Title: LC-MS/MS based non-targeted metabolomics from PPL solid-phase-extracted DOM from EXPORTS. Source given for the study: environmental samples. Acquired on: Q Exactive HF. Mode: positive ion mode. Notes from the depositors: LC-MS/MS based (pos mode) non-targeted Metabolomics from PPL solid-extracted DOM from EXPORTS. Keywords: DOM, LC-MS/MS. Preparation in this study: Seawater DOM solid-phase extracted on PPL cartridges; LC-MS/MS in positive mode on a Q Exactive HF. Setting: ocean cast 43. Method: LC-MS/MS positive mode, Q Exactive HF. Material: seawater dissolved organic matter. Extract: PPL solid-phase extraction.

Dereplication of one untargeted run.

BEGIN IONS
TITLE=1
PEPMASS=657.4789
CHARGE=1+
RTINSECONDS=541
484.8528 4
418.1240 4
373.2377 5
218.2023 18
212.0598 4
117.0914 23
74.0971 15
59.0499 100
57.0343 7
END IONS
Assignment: C33H68O12, seen as [M+H]+; assigned to PPG (11), CC(O)COC(C)COC(C)COC(C)COC(C)COC(C)COC(C)COC(C)COC(C)COC(C)COC(C)CO. Class: Organooxygen compounds.
Structure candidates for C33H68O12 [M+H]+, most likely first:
- 95% PPG (11), CC(O)COC(C)COC(C)COC(C)COC(C)COC(C)COC(C)COC(C)COC(C)COC(C)COC(C)CO
- 5% not listed

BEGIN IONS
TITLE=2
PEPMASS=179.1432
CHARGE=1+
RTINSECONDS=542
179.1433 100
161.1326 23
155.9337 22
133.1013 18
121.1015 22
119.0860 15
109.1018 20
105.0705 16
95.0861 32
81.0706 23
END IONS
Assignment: Composition C12H19O+; not identified further.

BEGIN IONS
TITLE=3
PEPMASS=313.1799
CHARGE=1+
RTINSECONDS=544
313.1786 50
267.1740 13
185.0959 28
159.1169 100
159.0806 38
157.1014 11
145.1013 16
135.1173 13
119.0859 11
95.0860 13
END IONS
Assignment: Composition C20H25O3+; not identified further.

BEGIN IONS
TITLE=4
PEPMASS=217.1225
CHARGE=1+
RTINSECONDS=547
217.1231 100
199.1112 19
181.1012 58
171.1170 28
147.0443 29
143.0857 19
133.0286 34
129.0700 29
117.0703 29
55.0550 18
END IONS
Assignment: Composition C14H17O2+; not identified further.

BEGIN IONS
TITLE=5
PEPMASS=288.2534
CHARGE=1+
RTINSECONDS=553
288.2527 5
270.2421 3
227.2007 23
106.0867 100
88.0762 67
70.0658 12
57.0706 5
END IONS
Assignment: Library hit: Lauryl diethanolamide; C16H33NO3; [M+H]+; CCCCCCCCCCCC(=O)N(CCO)CCO. Chain isomers are possible.

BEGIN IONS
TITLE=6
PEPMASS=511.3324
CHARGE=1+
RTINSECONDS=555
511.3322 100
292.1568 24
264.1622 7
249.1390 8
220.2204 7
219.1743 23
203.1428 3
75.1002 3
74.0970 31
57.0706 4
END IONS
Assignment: Unassigned.

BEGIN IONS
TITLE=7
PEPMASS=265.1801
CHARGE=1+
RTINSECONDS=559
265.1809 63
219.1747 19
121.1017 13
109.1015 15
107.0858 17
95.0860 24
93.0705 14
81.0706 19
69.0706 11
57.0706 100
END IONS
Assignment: Composition C16H25O3+; not identified further.

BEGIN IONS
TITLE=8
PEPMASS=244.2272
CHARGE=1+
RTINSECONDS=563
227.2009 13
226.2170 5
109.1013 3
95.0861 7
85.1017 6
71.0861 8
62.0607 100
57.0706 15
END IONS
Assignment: N-lauroylethanolamine, CCCCCCCCCCCC(=O)NCCO or a close isomer (C14H29NO2, [M+H]+).
Structure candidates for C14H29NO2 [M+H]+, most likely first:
- 93% N-lauroylethanolamine, CCCCCCCCCCCC(=O)NCCO
- 7% not listed

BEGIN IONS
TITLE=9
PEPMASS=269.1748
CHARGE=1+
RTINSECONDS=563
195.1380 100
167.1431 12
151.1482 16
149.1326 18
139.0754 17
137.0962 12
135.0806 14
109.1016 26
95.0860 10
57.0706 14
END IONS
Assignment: Ion C15H25O4+, likely [M+H]+ of C15H24O4; structure open.

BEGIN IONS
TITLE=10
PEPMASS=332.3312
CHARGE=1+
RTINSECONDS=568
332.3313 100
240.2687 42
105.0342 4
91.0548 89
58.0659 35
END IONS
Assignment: Benzyl-dimethyl-tetradecylammonium, CCCCCCCCCCCCCC[N+](C)(C)Cc1ccccc1 or a close isomer (C23H42N, [M]+).
Structure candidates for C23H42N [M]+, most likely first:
- 95% Benzyl-dimethyl-tetradecylammonium, CCCCCCCCCCCCCC[N+](C)(C)Cc1ccccc1
- 5% not listed

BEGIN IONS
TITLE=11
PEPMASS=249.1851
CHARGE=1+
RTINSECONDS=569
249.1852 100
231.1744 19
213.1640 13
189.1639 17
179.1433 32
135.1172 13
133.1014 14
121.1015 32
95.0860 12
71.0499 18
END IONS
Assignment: Composition C16H25O2+; not identified further.

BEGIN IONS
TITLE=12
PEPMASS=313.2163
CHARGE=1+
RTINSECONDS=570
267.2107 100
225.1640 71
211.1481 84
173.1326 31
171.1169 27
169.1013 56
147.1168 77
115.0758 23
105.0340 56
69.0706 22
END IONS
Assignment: Composition C21H29O2+; not identified further.

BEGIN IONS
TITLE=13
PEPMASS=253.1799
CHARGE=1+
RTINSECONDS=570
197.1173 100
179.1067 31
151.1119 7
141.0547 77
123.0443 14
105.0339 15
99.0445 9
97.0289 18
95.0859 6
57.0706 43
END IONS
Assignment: Ion C15H25O3+, likely [M+H]+ of C15H24O3; structure open.
Structure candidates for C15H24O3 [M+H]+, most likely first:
- 9% 5,7-ditert-butyl-8-oxabicyclo[3.2.1]octane-3,6-dione, CC(C)(C)C1C(=O)C2(C(C)(C)C)CC(=O)CC1O2
- 4% CC(C)(C)CC(=O)C=CC=CC(=O)OC(C)(C)C (in silico)
- 87% not listed

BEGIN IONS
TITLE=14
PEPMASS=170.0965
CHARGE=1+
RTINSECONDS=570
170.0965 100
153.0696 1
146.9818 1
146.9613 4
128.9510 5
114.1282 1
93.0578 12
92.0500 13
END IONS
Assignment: Composition C12H12N+; not identified further.

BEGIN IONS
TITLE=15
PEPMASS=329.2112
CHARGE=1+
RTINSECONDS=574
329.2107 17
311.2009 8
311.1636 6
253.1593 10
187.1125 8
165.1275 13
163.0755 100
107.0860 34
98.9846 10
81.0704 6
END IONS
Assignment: Composition C21H29O3+; not identified further.

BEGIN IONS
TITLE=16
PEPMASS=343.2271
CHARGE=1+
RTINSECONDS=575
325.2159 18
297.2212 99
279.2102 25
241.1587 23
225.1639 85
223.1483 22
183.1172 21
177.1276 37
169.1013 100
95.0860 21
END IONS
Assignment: Composition C22H31O3+; not identified further.

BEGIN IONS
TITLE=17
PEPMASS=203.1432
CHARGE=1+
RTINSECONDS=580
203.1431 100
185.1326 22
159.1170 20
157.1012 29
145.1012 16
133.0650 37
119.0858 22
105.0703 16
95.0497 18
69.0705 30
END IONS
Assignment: Composition C14H19O+; not identified further.

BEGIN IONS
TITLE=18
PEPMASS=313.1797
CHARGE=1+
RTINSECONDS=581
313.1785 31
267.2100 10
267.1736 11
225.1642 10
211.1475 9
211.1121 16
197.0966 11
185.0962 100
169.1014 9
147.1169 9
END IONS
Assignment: Composition C20H25O3+; not identified further.

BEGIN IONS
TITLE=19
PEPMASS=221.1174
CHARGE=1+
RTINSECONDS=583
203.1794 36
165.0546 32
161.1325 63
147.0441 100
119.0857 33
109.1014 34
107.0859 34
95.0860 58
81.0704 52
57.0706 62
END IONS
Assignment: Ion C13H17O3+, likely [M+H]+ of C13H16O3; structure open.

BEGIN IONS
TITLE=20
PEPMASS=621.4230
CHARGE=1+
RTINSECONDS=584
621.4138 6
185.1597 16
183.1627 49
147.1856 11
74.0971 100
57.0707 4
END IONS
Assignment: Unknown.

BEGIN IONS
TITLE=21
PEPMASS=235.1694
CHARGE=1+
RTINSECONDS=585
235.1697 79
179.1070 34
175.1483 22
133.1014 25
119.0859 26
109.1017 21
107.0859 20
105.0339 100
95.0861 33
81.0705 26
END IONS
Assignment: Ion C15H23O2+, likely [M+H]+ of C15H22O2; structure open.

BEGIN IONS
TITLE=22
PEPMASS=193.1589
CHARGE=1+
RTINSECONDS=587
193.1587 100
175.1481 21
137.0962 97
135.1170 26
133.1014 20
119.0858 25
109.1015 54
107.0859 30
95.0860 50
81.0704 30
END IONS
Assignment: Ion C13H21O+, likely [M+H]+ of C13H20O; structure open.
Structure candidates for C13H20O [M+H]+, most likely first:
- 29% beta-ionone, CC(=O)C=CC1=C(C)CCCC1(C)C
- 4% 2-methyl-3-(2,6,6-trimethylcyclohex-2-en-1-yl)prop-2-enal, CC(C=O)=CC1C(C)=CCCC1(C)C
- 4% 3a,6-dimethyl-6a-propan-2-yl-3,4-dihydro-1H-pentalen-2-one, CC1=CCC2(C)CC(=O)CC12C(C)C
- 3% CC(C)=C1CCC2(C)CC(=O)CC12C
- 60% not listed

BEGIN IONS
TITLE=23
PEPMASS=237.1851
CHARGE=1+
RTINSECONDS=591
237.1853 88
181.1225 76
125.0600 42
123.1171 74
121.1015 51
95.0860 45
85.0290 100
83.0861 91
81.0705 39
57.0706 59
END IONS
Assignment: Ion C15H25O2+, likely [M+H]+ of C15H24O2; structure open.

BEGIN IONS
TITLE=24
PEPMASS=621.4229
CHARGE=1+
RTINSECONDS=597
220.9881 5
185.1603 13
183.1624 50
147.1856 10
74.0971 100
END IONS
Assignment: Not annotated.

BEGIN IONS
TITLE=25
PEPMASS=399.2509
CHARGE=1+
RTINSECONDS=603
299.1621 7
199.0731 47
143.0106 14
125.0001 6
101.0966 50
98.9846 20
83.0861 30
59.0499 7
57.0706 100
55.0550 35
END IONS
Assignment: Neutral formula C18H39O7P ([M+H]+); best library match Tri(butoxyethyl)phosphate, SMILES CCCCOCCOP(=O)(OCCOCCCC)OCCOCCCC. Regioisomers cannot be ruled out by MS2.

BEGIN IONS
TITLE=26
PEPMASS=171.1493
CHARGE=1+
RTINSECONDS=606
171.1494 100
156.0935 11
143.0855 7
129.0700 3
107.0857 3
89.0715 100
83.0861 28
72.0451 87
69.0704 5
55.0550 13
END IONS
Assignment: Ion C9H19N2O+, likely [M+H]+ of C9H18N2O; structure open.
Structure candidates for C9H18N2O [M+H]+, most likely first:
- 24% 3-Cyclohexyl-1,1-dimethylurea, CN(C)C(=O)NC1CCCCC1
- 76% not listed

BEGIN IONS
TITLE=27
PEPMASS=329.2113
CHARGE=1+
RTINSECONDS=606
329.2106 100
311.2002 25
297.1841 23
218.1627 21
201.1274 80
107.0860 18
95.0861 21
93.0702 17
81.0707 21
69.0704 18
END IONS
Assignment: Composition C21H29O3+; not identified further.

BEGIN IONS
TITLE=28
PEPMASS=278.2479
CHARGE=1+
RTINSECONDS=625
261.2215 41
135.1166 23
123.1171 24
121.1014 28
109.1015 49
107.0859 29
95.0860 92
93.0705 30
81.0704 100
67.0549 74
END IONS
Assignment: Composition C18H32NO+; not identified further.

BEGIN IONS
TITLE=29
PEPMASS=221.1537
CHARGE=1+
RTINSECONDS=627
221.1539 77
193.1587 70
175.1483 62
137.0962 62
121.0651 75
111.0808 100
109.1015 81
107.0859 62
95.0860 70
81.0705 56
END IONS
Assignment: Composition C14H21O2+; not identified further.

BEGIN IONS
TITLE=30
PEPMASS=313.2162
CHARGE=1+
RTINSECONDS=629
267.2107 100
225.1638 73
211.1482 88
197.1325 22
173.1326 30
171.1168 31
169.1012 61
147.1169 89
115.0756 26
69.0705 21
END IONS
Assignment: Composition C21H29O2+; not identified further.
